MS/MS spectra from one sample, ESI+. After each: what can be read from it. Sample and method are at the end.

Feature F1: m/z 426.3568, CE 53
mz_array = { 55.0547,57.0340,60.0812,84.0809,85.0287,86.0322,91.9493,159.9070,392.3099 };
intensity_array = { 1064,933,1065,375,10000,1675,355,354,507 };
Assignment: Fragment formulas: 85.0287 C4H5O2+, 60.0812 C3H10N+, 55.0547 C4H7+. Composition C25H48NO4+; not identified further. Class: Fatty Acyls. Confidence 1.00. RT = 339 s

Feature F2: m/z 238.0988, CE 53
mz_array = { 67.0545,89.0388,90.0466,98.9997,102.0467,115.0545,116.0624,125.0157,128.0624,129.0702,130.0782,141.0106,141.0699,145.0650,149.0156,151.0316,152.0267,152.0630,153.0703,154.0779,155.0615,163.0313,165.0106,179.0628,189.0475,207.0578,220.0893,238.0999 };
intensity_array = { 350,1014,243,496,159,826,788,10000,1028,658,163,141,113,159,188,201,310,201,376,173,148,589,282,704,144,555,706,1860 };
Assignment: Marker ions: 125.0157 chlorobenzyl. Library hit: Ketamine; C13H16ClNO; [M+H]+; CNC1(c2ccccc2Cl)CCCCC1=O. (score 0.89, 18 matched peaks). RT = 346 s

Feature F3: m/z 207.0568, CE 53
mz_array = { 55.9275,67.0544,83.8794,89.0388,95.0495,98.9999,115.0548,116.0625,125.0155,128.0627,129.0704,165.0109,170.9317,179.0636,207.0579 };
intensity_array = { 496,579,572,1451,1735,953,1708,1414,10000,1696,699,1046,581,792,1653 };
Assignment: Peaks explained: 125.0155 C7H6Cl+, 115.0548 C9H7+, 95.0495 C6H7O+. Composition C12H12ClO+; not identified further. Confidence 0.99. RT = 339 s

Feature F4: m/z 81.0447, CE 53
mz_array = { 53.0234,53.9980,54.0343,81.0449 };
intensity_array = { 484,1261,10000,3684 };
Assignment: Likely formula C4H4N2 ([M+H]+, ion C4H5N2+). Confidence 0.93. RT = 346 s.
Candidates for C4H4N2 [M+H]+, with the chance of each: Pyrazine, c1cnccn1, p=0.27; Pyrimidine, c1cncnc1, p=0.08; Pyridazine, c1ccnnc1, p=0.07; cyclobut-3-ene-1,2-diimine, N=c1ccc1=N, p=0.05; other, p=0.53

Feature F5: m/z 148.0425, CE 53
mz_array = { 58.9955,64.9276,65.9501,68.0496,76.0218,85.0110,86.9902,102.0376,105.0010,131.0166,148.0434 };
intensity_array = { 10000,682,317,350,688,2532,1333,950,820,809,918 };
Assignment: Fragments: 131.0166 C5H7O2S+, 105.0010 C3H5O2S+, 102.0376 C4H8NS+, 86.9902 C3H3OS+, 85.0110 C4H5S+, 58.9955 C2H3S+. Composition C5H10NO2S+; not identified further. Class: Carboxylic acids and derivatives. Confidence 1.00. RT = 342 s

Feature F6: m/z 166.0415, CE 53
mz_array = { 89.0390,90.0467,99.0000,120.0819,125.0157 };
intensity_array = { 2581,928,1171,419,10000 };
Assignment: Fragment formulas: 125.0157 C7H6Cl+, 99.0000 C5H4Cl+, 89.0390 C7H5+. Composition C9H9ClN+; not identified further. Confidence 0.99. RT = 336 s

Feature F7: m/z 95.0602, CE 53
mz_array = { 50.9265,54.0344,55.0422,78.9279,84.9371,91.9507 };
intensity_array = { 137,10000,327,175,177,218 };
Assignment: Composition C5H7N2+; not identified further. Confidence 1.00. RT = 349 s

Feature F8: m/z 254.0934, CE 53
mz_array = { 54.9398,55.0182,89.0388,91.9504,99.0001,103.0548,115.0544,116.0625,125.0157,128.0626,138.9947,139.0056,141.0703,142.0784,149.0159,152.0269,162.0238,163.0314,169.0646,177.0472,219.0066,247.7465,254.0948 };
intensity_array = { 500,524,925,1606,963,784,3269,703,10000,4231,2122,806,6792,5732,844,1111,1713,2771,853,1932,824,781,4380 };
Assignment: Assigned ions: 163.0314 C10H8Cl+, 141.0703 C11H9+, 125.0157 C7H6Cl+, 115.0544 C9H7+. Likely formula C13H16ClNO2 ([M+H]+, ion C13H17ClNO2+). Confidence 0.81. RT = 346 s.
Candidates for C13H16ClNO2 [M+H]+, with the chance of each: Cyclohexanone, 2-(2-chlorophenyl)-6-hydroxy-2-(methylamino), CNC1(c2ccccc2Cl)CCCC(O)C1=O, p=0.29; CNC1(c2ccccc2Cl)CCC(O)CC1=O, p=0.11; 4-Hydroxyketamine, CNC1(c2ccccc2Cl)CC(O)CCC1=O, p=0.10; other, p=0.50

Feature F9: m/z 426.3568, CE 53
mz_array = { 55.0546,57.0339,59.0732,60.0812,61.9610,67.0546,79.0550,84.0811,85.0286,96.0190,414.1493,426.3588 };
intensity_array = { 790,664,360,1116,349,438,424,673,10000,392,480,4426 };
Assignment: Main product ions: 85.0286 C4H5O2+, 67.0546 C5H7+, 60.0812 C3H10N+, 57.0339 C3H5O+, 55.0546 C4H7+. Level 3: C25H47NO4 | [M+H]+ | CAR 18:1 or isomer. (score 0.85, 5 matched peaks). RT = 336 s

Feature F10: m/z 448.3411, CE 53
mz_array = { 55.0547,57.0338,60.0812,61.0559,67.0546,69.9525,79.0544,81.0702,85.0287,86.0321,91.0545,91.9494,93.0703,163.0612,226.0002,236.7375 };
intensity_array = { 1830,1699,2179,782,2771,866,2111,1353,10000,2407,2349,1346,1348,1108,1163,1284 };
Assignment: Marker ions: 85.0287 acylcarnitine marker. Level 3: C27H45NO4 | [M+H]+ | CAR 20:4 or isomer. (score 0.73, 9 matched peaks). RT = 336 s

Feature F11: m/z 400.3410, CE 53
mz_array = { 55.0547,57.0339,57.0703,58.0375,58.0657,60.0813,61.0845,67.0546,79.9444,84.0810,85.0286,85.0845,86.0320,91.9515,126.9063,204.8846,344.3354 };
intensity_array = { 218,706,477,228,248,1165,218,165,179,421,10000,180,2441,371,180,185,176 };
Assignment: Main product ions: 85.0286 C4H5O2+, 60.0813 C3H10N+, 57.0339 C3H5O+. Composition C23H46NO4+; not identified further. Confidence 1.00. RT = 349 s

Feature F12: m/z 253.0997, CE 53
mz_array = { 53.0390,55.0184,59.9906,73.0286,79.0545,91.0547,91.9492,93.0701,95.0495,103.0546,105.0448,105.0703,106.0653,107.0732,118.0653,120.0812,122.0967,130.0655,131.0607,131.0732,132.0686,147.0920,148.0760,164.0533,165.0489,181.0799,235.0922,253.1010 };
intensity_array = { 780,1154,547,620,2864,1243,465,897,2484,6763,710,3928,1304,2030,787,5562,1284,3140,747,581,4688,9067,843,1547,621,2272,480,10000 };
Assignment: Fragment formulas: 147.0920 C9H11N2+, 120.0812 C8H10N+, 105.0703 C8H9+, 103.0546 C8H7+. Likely formula C12H16N2O2S ([M+H]+, ion C12H17N2O2S+). Confidence 0.99. RT = 349 s

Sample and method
Species: Rattus norvegicus
Instrument: Thermo Q Exactive Orbitrap
Study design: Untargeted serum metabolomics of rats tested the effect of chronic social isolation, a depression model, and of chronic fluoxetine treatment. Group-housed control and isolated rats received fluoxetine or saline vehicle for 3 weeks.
Sample metadata: treatment: vehicle (saline); health: chronic social isolation (depression model); material: serum; time: 3 weeks treatment; group: Chronic social isolation
Title: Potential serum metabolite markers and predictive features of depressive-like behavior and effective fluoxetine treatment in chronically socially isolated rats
